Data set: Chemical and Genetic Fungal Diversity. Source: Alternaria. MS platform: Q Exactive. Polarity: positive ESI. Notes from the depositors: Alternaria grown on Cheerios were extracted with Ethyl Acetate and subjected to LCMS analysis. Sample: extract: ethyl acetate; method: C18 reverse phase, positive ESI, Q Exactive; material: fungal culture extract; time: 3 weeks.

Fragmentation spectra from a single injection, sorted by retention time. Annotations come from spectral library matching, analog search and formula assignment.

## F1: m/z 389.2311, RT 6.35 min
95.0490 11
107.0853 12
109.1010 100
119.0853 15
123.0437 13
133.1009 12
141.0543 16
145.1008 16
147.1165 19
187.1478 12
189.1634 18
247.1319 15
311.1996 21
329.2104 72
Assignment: Ion C23H33O5+, likely [M+H]+ of C23H32O5; structure open. Class: Prenol lipids.
Possible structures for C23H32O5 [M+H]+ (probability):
  Tricycloalternarene b, CC(=O)OCC(C)=CCCC(C)C1=CCC2(C)OC3=C(CC12)C(=O)C(O)CC3 (11%)
  CC(=O)OC(C)(C)C=CCC(C)C1=CCC2(C)OC3=C(CC12)C(=O)C(O)CC3 (in silico) (4%)
  CC(=O)OCC(C)=CCCC(C)C1=CCC2(C)OC3=C(CC12)C(=O)CCC3O (in silico) (4%)
  other (81%)
Peaks:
  m/z 95.0490 C6H7O+
  m/z 107.0853 C8H11+
  m/z 109.1010 C8H13+
  m/z 119.0853 C9H11+
  m/z 123.0437 C7H7O2+
  m/z 133.1009 C10H13+
  m/z 141.0543 C7H9O3+
  m/z 145.1008 C11H13+
  m/z 147.1165 C11H15+
  m/z 187.1478 C14H19+
  m/z 189.1634 C14H21+
  m/z 247.1319 C15H19O3+
  m/z 311.1996 C21H27O2+
  m/z 329.2104 C21H29O3+

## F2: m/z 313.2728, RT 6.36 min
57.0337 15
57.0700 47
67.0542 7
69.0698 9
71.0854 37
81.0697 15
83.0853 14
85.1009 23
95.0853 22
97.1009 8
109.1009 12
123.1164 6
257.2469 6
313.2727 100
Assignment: The ion is C19H37O3+. Class: Glycerolipids.
Peaks:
  m/z 57.0337 C3H5O+
  m/z 57.0700 C4H9+
  m/z 67.0542 C5H7+
  m/z 69.0698 C5H9+
  m/z 71.0854 C5H11+
  m/z 81.0697 C6H9+
  m/z 83.0853 C6H11+
  m/z 85.1009 C6H13+
  m/z 95.0853 C7H11+
  m/z 97.1009 C7H13+
  m/z 109.1009 C8H13+
  m/z 123.1164 C9H15+
  m/z 257.2469 C16H33O2+
  m/z 313.2727 precursor

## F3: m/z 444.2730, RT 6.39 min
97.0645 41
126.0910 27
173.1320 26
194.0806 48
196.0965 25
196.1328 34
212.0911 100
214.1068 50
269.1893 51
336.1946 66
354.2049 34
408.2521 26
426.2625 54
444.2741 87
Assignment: The ion is C26H38NO5+.
Peaks:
  m/z 97.0645 C6H9O+
  m/z 126.0910 C7H12NO+
  m/z 173.1320 C13H17+
  m/z 194.0806 C10H12NO3+
  m/z 196.0965 C10H14NO3+
  m/z 196.1328 C11H18NO2+
  m/z 212.0911 C10H14NO4+
  m/z 214.1068 C10H16NO4+
  m/z 269.1893 C19H25O+
  m/z 354.2049 C22H28NO3+
  m/z 408.2521 C26H34NO3+
  m/z 426.2625 C26H36NO4+
  m/z 444.2741 precursor

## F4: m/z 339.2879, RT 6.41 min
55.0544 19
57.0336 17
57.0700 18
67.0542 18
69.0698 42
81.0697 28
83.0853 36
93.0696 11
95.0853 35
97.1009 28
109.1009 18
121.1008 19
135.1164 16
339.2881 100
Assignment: The ion is C21H39O3+. Class: Glycerolipids.
Peaks:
  m/z 55.0544 C4H7+
  m/z 57.0336 C3H5O+
  m/z 57.0700 C4H9+
  m/z 67.0542 C5H7+
  m/z 69.0698 C5H9+
  m/z 81.0697 C6H9+
  m/z 83.0853 C6H11+
  m/z 93.0696 C7H9+
  m/z 95.0853 C7H11+
  m/z 97.1009 C7H13+
  m/z 109.1009 C8H13+
  m/z 121.1008 C9H13+
  m/z 135.1164 C10H15+
  m/z 339.2881 precursor

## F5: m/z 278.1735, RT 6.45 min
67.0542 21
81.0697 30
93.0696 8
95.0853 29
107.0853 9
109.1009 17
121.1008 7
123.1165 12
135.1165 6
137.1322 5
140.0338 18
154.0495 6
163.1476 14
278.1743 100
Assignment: Ion C16H24NO3+, likely [M+H]+ of C16H23NO3; structure open.
Possible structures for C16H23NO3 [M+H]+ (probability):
  Cordypyridone B, C=CC1(C)CC(C)CC(C)C1c1c(O)ccn(O)c1=O (17%)
  CC1CC(C)C2c3c(ccn(O)c3=O)OC(C)C2(C)C1 (8%)
  Asperpyridone A, COn1ccc2c(c1=O)C1C(C)CC(C)CC1C(C)O2 (4%)
  Hypocrellutin A, CC1CC(C)C2c3c(ccn(O)c3=O)OC(C)(C1)C2C (4%)
  Methyl pyridoxatin, C=CC1CC(C)CC(C)C1c1c(O)ccn(OC)c1=O (3%)
  other (64%)
Peaks:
  m/z 67.0542 C5H7+
  m/z 81.0697 C6H9+
  m/z 93.0696 C7H9+
  m/z 95.0853 C7H11+
  m/z 107.0853 C8H11+
  m/z 109.1009 C8H13+
  m/z 121.1008 C9H13+
  m/z 123.1165 C9H15+
  m/z 135.1165 C10H15+
  m/z 137.1322 C10H17+
  m/z 140.0338 C6H6NO3+
  m/z 154.0495 C7H8NO3+
  m/z 163.1476 C12H19+
  m/z 278.1743 precursor

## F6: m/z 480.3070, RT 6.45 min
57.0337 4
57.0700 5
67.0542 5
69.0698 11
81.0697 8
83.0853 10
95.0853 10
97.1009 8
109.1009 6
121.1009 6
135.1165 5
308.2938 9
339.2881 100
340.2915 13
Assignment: Fragments are those of a lysophosphatidylethanolamine. Mass fits LPE 18:1, C23H46NO7P, as [M+H]+.
Peaks:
  m/z 57.0337 C3H5O+
  m/z 57.0700 C4H9+
  m/z 67.0542 C5H7+
  m/z 69.0698 C5H9+
  m/z 81.0697 C6H9+
  m/z 83.0853 C6H11+
  m/z 95.0853 C7H11+
  m/z 97.1009 C7H13+
  m/z 109.1009 C8H13+
  m/z 121.1009 C9H13+
  m/z 135.1165 C10H15+
  m/z 308.2938 C20H38NO+
  m/z 339.2881 C21H39O3+

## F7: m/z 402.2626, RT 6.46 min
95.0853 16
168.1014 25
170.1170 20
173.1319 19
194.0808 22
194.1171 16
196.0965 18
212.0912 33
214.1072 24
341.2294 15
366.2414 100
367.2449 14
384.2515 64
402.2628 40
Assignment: Ion C24H36NO4+, likely [M+H]+ of C24H35NO4; structure open.
Possible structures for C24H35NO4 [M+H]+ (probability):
  Aspochalasin D, CC1=CC2C=C(C)C(C)C3C(CC(C)C)N=C(O)C23C(=O)C=CC(O)C(O)CC1 (39%)
  CC1=CC2C=C(C)C(C)C3C(CC(C)C)NC(=O)C23OC(=O)C=CCC(O)CC1 (4%)
  CC1=CC2CCCC(C)C2C(C(O)=C2C(=O)C(C(C)C)N(C)C2=O)C1C1OC1C (4%)
  CC=CC=CC1CCC2CC(C)CCC2C1(C)C(O)=C1C(=O)NC(C(C)O)C1=O (4%)
  Aspochalasin J, CC1=CC2C=C(C)C(C)C3C(CC(C)C)NC(=O)C23OC(=O)C=CC(O)CCC1 (3%)
  other (46%)
Peaks:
  m/z 95.0853 C7H11+
  m/z 168.1014 C9H14NO2+
  m/z 170.1170 C9H16NO2+
  m/z 173.1319 C13H17+
  m/z 194.0808 C10H12NO3+
  m/z 194.1171 C11H16NO2+
  m/z 196.0965 C10H14NO3+
  m/z 212.0912 C10H14NO4+
  m/z 214.1072 C10H16NO4+
  m/z 366.2414 C24H32NO2+
  m/z 384.2515 C24H34NO3+
  m/z 402.2628 precursor

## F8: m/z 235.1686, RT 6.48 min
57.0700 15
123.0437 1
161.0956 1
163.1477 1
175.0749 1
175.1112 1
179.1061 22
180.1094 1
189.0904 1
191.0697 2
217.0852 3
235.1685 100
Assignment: Ion C15H23O2+, likely [M+H]+ of C15H22O2; structure open.
Possible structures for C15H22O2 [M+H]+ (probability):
  3,5-Ditert-butyl-4-hydroxybenzaldehyde, CC(C)(C)c1cc(C=O)cc(C(C)(C)C)c1O (38%)
  3,5-Di-tert-butylsalicylaldehyde, CC(C)(C)c1cc(C=O)c(O)c(C(C)(C)C)c1 (19%)
  3,5-Di-tert-butylbenzoic acid, CC(C)(C)c1cc(C(=O)O)cc(C(C)(C)C)c1 (4%)
  other (39%)
Peaks:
  m/z 57.0700 C4H9+
  m/z 123.0437 C7H7O2+
  m/z 179.1061 C11H15O2+
  m/z 235.1685 precursor

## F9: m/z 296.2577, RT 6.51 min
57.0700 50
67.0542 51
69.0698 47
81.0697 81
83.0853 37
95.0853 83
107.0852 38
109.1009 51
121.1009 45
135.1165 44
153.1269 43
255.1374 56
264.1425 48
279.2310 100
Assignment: The ion is C18H34NO2+.
Peaks:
  m/z 57.0700 C4H9+
  m/z 67.0542 C5H7+
  m/z 69.0698 C5H9+
  m/z 81.0697 C6H9+
  m/z 83.0853 C6H11+
  m/z 95.0853 C7H11+
  m/z 107.0852 C8H11+
  m/z 109.1009 C8H13+
  m/z 121.1009 C9H13+
  m/z 135.1165 C10H15+
  m/z 153.1269 C10H17O+
  m/z 279.2310 C18H31O2+

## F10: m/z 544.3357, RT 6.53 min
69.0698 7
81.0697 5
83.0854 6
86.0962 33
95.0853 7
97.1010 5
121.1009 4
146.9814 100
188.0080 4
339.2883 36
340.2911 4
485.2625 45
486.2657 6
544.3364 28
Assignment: Lipid LPC 18:1 (C26H52NO7P, [M+Na]+); chains and positions are not fixed.
Peaks:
  m/z 69.0698 C5H9+
  m/z 81.0697 C6H9+
  m/z 83.0854 C6H11+
  m/z 86.0962 C5H12N+
  m/z 95.0853 C7H11+
  m/z 97.1010 C7H13+
  m/z 121.1009 C9H13+
  m/z 146.9814 C2H5NaO4P+
  m/z 188.0080 C4H8NNaO4P+
  m/z 339.2883 C21H39O3+
  m/z 485.2625 C23H43NaO7P+
  m/z 544.3364 precursor

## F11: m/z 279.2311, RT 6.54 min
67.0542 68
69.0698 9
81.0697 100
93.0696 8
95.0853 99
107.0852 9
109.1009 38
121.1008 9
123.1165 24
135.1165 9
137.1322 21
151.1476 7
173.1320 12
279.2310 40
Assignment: The ion is C18H31O2+. Class: Fatty Acyls.
Peaks:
  m/z 67.0542 C5H7+
  m/z 69.0698 C5H9+
  m/z 81.0697 C6H9+
  m/z 93.0696 C7H9+
  m/z 95.0853 C7H11+
  m/z 107.0852 C8H11+
  m/z 109.1009 C8H13+
  m/z 121.1008 C9H13+
  m/z 123.1165 C9H15+
  m/z 135.1165 C10H15+
  m/z 137.1322 C10H17+
  m/z 151.1476 C11H19+
  m/z 279.2310 precursor

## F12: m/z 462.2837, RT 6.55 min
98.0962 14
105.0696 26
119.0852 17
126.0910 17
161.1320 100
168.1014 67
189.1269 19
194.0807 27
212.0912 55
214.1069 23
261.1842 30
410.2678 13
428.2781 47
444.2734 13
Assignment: Ion C26H40NO6+, likely [M+H]+ of C26H39NO6; structure open.
Peaks:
  m/z 98.0962 C6H12N+
  m/z 105.0696 C8H9+
  m/z 119.0852 C9H11+
  m/z 126.0910 C7H12NO+
  m/z 161.1320 C12H17+
  m/z 168.1014 C9H14NO2+
  m/z 189.1269 C13H17O+
  m/z 194.0807 C10H12NO3+
  m/z 212.0912 C10H14NO4+
  m/z 214.1069 C10H16NO4+
  m/z 261.1842 C17H25O2+
  m/z 444.2734 C26H38NO5+

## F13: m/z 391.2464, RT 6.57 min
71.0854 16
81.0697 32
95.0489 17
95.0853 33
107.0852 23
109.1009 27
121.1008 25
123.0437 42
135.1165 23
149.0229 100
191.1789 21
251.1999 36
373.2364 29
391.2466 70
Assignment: The ion is C23H35O5+. Class: Prenol lipids.
Peaks:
  m/z 71.0854 C5H11+
  m/z 81.0697 C6H9+
  m/z 95.0489 C6H7O+
  m/z 95.0853 C7H11+
  m/z 107.0852 C8H11+
  m/z 109.1009 C8H13+
  m/z 121.1008 C9H13+
  m/z 123.0437 C7H7O2+
  m/z 135.1165 C10H15+
  m/z 149.0229 C8H5O3+
  m/z 191.1789 C14H23+
  m/z 251.1999 C16H27O2+
  m/z 373.2364 C23H33O4+
  m/z 391.2466 precursor

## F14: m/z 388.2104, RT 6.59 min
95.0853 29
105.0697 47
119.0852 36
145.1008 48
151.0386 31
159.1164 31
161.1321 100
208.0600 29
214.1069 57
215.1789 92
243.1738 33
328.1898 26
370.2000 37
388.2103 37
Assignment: The ion is C22H30NO5+.
Peaks:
  m/z 95.0853 C7H11+
  m/z 105.0697 C8H9+
  m/z 119.0852 C9H11+
  m/z 145.1008 C11H13+
  m/z 151.0386 C8H7O3+
  m/z 159.1164 C12H15+
  m/z 161.1321 C12H17+
  m/z 208.0600 C10H10NO4+
  m/z 214.1069 C10H16NO4+
  m/z 215.1789 C16H23+
  m/z 243.1738 C17H23O+
  m/z 328.1898 C20H26NO3+
  m/z 370.2000 C22H28NO4+
  m/z 388.2103 precursor

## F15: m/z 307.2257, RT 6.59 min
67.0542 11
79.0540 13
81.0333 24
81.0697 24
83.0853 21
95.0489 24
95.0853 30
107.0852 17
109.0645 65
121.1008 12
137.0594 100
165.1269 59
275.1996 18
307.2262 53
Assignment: The ion is C19H31O3+.
Peaks:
  m/z 67.0542 C5H7+
  m/z 79.0540 C6H7+
  m/z 81.0333 C5H5O+
  m/z 81.0697 C6H9+
  m/z 83.0853 C6H11+
  m/z 95.0489 C6H7O+
  m/z 95.0853 C7H11+
  m/z 107.0852 C8H11+
  m/z 109.0645 C7H9O+
  m/z 121.1008 C9H13+
  m/z 137.0594 C8H9O2+
  m/z 165.1269 C11H17O+
  m/z 275.1996 C18H27O2+
  m/z 307.2262 precursor

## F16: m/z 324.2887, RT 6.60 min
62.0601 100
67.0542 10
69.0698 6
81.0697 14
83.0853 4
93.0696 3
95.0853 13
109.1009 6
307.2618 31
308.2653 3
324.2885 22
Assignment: Lipid NAE 18:2 (C20H37NO2, [M+H]+); chains and positions are not fixed.
Peaks:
  m/z 62.0601 C2H8NO+
  m/z 67.0542 C5H7+
  m/z 69.0698 C5H9+
  m/z 81.0697 C6H9+
  m/z 83.0853 C6H11+
  m/z 95.0853 C7H11+
  m/z 109.1009 C8H13+
  m/z 307.2618 C20H35O2+
  m/z 324.2885 precursor

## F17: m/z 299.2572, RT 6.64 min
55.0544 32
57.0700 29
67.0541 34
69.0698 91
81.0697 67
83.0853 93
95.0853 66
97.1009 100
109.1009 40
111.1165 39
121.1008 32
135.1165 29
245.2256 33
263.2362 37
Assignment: The ion is C18H35O3+.
Peaks:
  m/z 55.0544 C4H7+
  m/z 57.0700 C4H9+
  m/z 67.0541 C5H7+
  m/z 69.0698 C5H9+
  m/z 81.0697 C6H9+
  m/z 83.0853 C6H11+
  m/z 95.0853 C7H11+
  m/z 97.1009 C7H13+
  m/z 109.1009 C8H13+
  m/z 111.1165 C8H15+
  m/z 121.1008 C9H13+
  m/z 135.1165 C10H15+
  m/z 245.2256 C18H29+
  m/z 263.2362 C18H31O+

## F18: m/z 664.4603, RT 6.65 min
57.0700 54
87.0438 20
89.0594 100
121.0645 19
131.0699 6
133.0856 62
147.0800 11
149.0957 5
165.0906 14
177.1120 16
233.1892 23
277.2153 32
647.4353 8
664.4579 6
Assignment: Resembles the [M+NH4]+ spectrum of Nonoxynol-9 (CCCCCCCCCc1ccc(OCCOCCOCCOCCOCCOCCOCCOCCOCCO)cc1, m/z 634.4525); the precursor differs by +CH2O. (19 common, 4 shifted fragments) Ion C34H66NO11+, neutral C34H62O11. The formula is firmer than the structure.
Peaks:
  m/z 57.0700 C4H9+
  m/z 87.0438 C4H7O2+
  m/z 89.0594 C4H9O2+
  m/z 121.0645 C8H9O+
  m/z 131.0699 C6H11O3+
  m/z 133.0856 C6H13O3+
  m/z 147.0800 C10H11O+
  m/z 149.0957 C10H13O+
  m/z 165.0906 C10H13O2+
  m/z 177.1120 C8H17O4+
  m/z 277.2153 C18H29O2+
  m/z 647.4353 C34H63O11+
  m/z 664.4579 precursor

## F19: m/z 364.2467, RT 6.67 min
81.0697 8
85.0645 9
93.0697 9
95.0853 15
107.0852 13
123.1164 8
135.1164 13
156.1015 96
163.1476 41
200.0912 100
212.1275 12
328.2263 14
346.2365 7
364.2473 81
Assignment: The ion is C21H34NO4+.
Peaks:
  m/z 81.0697 C6H9+
  m/z 85.0645 C5H9O+
  m/z 93.0697 C7H9+
  m/z 95.0853 C7H11+
  m/z 107.0852 C8H11+
  m/z 123.1164 C9H15+
  m/z 135.1164 C10H15+
  m/z 156.1015 C8H14NO2+
  m/z 163.1476 C12H19+
  m/z 200.0912 C9H14NO4+
  m/z 212.1275 C11H18NO3+
  m/z 328.2263 C21H30NO2+
  m/z 346.2365 C21H32NO3+
  m/z 364.2473 precursor

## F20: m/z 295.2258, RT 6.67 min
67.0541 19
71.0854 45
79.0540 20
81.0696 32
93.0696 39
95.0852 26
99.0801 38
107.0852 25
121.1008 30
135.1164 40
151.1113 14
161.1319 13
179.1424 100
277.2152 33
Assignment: C18H30O3, seen as [M+H]+: FA 18:3;O. (fatty acid).
Peaks:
  m/z 67.0541 C5H7+
  m/z 71.0854 C5H11+
  m/z 79.0540 C6H7+
  m/z 81.0696 C6H9+
  m/z 93.0696 C7H9+
  m/z 95.0852 C7H11+
  m/z 99.0801 C6H11O+
  m/z 107.0852 C8H11+
  m/z 121.1008 C9H13+
  m/z 135.1164 C10H15+
  m/z 151.1113 C10H15O+
  m/z 161.1319 C12H17+
  m/z 179.1424 C12H19O+
  m/z 277.2152 C18H29O2+

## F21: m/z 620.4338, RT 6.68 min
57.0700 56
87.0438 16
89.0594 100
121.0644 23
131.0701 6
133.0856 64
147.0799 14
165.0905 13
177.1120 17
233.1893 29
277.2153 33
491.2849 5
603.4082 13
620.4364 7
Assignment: Level 3: related to the [M+NH4]+ ion of Nonoxynol-9, CCCCCCCCCc1ccc(OCCOCCOCCOCCOCCOCCOCCOCCOCCO)cc1, with -CH2 (-14.0157 Da). (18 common, 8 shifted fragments) So [M+NH4]+ of C32H58O10. Likely change: one CH2 fewer (demethylated form or lower homolog). The formula is firmer than the structure.
Peaks:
  m/z 57.0700 C4H9+
  m/z 87.0438 C4H7O2+
  m/z 89.0594 C4H9O2+
  m/z 121.0644 C8H9O+
  m/z 131.0701 C6H11O3+
  m/z 133.0856 C6H13O3+
  m/z 147.0799 C10H11O+
  m/z 165.0905 C10H13O2+
  m/z 177.1120 C8H17O4+
  m/z 233.1893 C16H25O+
  m/z 277.2153 C18H29O2+
  m/z 491.2849 C24H43O10+
  m/z 603.4082 C32H59O10+
  m/z 620.4364 precursor

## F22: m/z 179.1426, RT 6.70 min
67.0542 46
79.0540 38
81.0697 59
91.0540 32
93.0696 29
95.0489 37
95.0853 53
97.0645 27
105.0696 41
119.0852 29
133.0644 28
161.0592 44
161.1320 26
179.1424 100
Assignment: The ion is C12H19O+.
Peaks:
  m/z 67.0542 C5H7+
  m/z 79.0540 C6H7+
  m/z 81.0697 C6H9+
  m/z 91.0540 C7H7+
  m/z 93.0696 C7H9+
  m/z 95.0489 C6H7O+
  m/z 95.0853 C7H11+
  m/z 97.0645 C6H9O+
  m/z 105.0696 C8H9+
  m/z 119.0852 C9H11+
  m/z 161.1320 C12H17+
  m/z 179.1424 precursor

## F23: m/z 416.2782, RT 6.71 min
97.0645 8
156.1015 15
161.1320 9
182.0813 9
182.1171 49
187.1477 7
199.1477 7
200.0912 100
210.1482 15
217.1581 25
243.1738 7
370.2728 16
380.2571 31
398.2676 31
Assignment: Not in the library, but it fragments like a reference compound (CCC(C)c1c(O)c(C(=O)C2C3C(C)CC(C)CC3C=CC2C2(C)OC2C)c(O)n1C) offset by -14.0157 = -CH2. (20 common, 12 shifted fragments) Ion C25H38NO4+, neutral C25H37NO4. The formula is firmer than the structure.
Peaks:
  m/z 97.0645 C6H9O+
  m/z 156.1015 C8H14NO2+
  m/z 161.1320 C12H17+
  m/z 182.0813 C9H12NO3+
  m/z 182.1171 C10H16NO2+
  m/z 187.1477 C14H19+
  m/z 199.1477 C15H19+
  m/z 200.0912 C9H14NO4+
  m/z 210.1482 C12H20NO2+
  m/z 217.1581 C15H21O+
  m/z 243.1738 C17H23O+
  m/z 370.2728 C24H36NO2+
  m/z 380.2571 C25H34NO2+
  m/z 398.2676 C25H36NO3+

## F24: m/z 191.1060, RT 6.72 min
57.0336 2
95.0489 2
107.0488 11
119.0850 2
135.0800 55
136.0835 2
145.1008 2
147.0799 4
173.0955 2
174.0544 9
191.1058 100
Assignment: The ion is C12H15O2+.
Peaks:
  m/z 57.0336 C3H5O+
  m/z 107.0488 C7H7O+
  m/z 135.0800 C9H11O+
  m/z 147.0799 C10H11O+
  m/z 191.1058 precursor

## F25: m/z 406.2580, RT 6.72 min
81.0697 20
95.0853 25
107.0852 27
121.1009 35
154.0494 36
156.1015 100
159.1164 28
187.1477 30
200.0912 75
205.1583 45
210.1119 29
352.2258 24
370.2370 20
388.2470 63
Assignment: Ion C23H36NO5+, likely [M+H]+ of C23H35NO5; structure open.
Peaks:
  m/z 81.0697 C6H9+
  m/z 95.0853 C7H11+
  m/z 107.0852 C8H11+
  m/z 121.1009 C9H13+
  m/z 154.0494 C7H8NO3+
  m/z 156.1015 C8H14NO2+
  m/z 159.1164 C12H15+
  m/z 187.1477 C14H19+
  m/z 200.0912 C9H14NO4+
  m/z 205.1583 C14H21O+
  m/z 210.1119 C11H16NO3+
  m/z 352.2258 C23H30NO2+
  m/z 370.2370 C23H32NO3+
  m/z 388.2470 C23H34NO4+

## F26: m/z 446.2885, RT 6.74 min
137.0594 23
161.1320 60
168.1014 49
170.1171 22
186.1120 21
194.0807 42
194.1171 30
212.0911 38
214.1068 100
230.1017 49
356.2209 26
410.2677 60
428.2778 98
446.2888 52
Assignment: The ion is C26H40NO5+.
Peaks:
  m/z 137.0594 C8H9O2+
  m/z 161.1320 C12H17+
  m/z 168.1014 C9H14NO2+
  m/z 170.1171 C9H16NO2+
  m/z 186.1120 C9H16NO3+
  m/z 194.0807 C10H12NO3+
  m/z 194.1171 C11H16NO2+
  m/z 212.0911 C10H14NO4+
  m/z 214.1068 C10H16NO4+
  m/z 230.1017 C10H16NO5+
  m/z 356.2209 C22H30NO3+
  m/z 410.2677 C26H36NO3+
  m/z 428.2778 C26H38NO4+
  m/z 446.2888 precursor

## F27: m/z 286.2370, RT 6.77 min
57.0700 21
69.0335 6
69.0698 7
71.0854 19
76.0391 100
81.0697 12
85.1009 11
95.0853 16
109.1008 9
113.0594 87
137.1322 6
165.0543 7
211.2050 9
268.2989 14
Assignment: Tentative: Gly-C14:0 (C16H31NO3, [M+H]+), CCCCCCCCCCCCCC(=O)NCC(=O)O, or a close isomer. Branching and double-bond position are not determined by this spectrum. Class: Carboxylic acids and derivatives.
Peaks:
  m/z 57.0700 C4H9+
  m/z 69.0698 C5H9+
  m/z 71.0854 C5H11+
  m/z 76.0391 C2H6NO2+
  m/z 81.0697 C6H9+
  m/z 85.1009 C6H13+
  m/z 95.0853 C7H11+
  m/z 109.1008 C8H13+
  m/z 137.1322 C10H17+

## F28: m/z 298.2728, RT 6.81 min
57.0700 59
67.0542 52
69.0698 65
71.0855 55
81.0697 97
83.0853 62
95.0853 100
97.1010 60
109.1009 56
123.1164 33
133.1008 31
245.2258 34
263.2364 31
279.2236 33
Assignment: The ion is C18H36NO2+.
Peaks:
  m/z 57.0700 C4H9+
  m/z 67.0542 C5H7+
  m/z 69.0698 C5H9+
  m/z 71.0855 C5H11+
  m/z 81.0697 C6H9+
  m/z 83.0853 C6H11+
  m/z 95.0853 C7H11+
  m/z 97.1010 C7H13+
  m/z 109.1009 C8H13+
  m/z 123.1164 C9H15+
  m/z 133.1008 C10H13+
  m/z 245.2258 C18H29+
  m/z 263.2364 C18H31O+

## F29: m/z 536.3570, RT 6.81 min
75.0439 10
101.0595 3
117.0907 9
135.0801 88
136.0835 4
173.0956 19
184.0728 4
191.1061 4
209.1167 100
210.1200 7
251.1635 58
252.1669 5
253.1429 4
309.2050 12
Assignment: Ion C30H50NO7+, likely [M+NH4]+ of C30H46O7; structure open. Class: Benzene and substituted derivatives.
Peaks:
  m/z 75.0439 C3H7O2+
  m/z 117.0907 C6H13O2+
  m/z 135.0801 C9H11O+
  m/z 173.0956 C12H13O+
  m/z 191.1061 C12H15O2+
  m/z 209.1167 C12H17O3+
  m/z 251.1635 C15H23O3+
  m/z 309.2050 C18H29O4+

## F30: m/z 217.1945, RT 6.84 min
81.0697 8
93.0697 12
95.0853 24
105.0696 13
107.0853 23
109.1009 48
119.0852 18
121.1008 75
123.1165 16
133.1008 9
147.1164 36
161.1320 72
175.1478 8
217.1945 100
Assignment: The ion is C16H25+.
Peaks:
  m/z 81.0697 C6H9+
  m/z 93.0697 C7H9+
  m/z 95.0853 C7H11+
  m/z 105.0696 C8H9+
  m/z 107.0853 C8H11+
  m/z 109.1009 C8H13+
  m/z 119.0852 C9H11+
  m/z 121.1008 C9H13+
  m/z 123.1165 C9H15+
  m/z 133.1008 C10H13+
  m/z 147.1164 C11H15+
  m/z 161.1320 C12H17+
  m/z 175.1478 C13H19+
  m/z 217.1945 precursor

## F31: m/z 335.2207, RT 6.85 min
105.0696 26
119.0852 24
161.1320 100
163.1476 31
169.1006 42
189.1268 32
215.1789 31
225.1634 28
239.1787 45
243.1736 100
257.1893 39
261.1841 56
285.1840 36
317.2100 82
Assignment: The ion is C20H31O4+.
Peaks:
  m/z 105.0696 C8H9+
  m/z 119.0852 C9H11+
  m/z 161.1320 C12H17+
  m/z 163.1476 C12H19+
  m/z 169.1006 C13H13+
  m/z 189.1268 C13H17O+
  m/z 215.1789 C16H23+
  m/z 225.1634 C17H21+
  m/z 239.1787 C18H23+
  m/z 243.1736 C17H23O+
  m/z 257.1893 C18H25O+
  m/z 261.1841 C17H25O2+
  m/z 285.1840 C19H25O2+
  m/z 317.2100 C20H29O3+

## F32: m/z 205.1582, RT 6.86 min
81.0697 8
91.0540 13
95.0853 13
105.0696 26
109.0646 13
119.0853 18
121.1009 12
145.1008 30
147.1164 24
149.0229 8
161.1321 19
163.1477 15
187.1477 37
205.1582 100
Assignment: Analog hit: 5-hydroxyculmorin | CC1(C)C(O)CCC2(C)C3C(O)CC2(C)C(O)C31 | [M+H-2H2O]+ | delta -14.0157 | -CH2. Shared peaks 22, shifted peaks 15. That gives C14H21O+. The formula is firmer than the structure.
Peaks:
  m/z 81.0697 C6H9+
  m/z 91.0540 C7H7+
  m/z 95.0853 C7H11+
  m/z 105.0696 C8H9+
  m/z 109.0646 C7H9O+
  m/z 119.0853 C9H11+
  m/z 121.1009 C9H13+
  m/z 145.1008 C11H13+
  m/z 147.1164 C11H15+
  m/z 161.1321 C12H17+
  m/z 163.1477 C12H19+
  m/z 187.1477 C14H19+
  m/z 205.1582 precursor

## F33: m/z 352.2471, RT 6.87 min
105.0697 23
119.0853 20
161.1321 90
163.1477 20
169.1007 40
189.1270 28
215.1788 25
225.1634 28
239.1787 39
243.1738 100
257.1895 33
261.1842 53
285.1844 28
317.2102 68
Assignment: Ion C20H34NO4+, likely [M+NH4]+ of C20H30O4; structure open.
Peaks:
  m/z 105.0697 C8H9+
  m/z 119.0853 C9H11+
  m/z 161.1321 C12H17+
  m/z 163.1477 C12H19+
  m/z 169.1007 C13H13+
  m/z 189.1270 C13H17O+
  m/z 215.1788 C16H23+
  m/z 225.1634 C17H21+
  m/z 239.1787 C18H23+
  m/z 243.1738 C17H23O+
  m/z 257.1895 C18H25O+
  m/z 261.1842 C17H25O2+
  m/z 285.1844 C19H25O2+
  m/z 317.2102 C20H29O3+
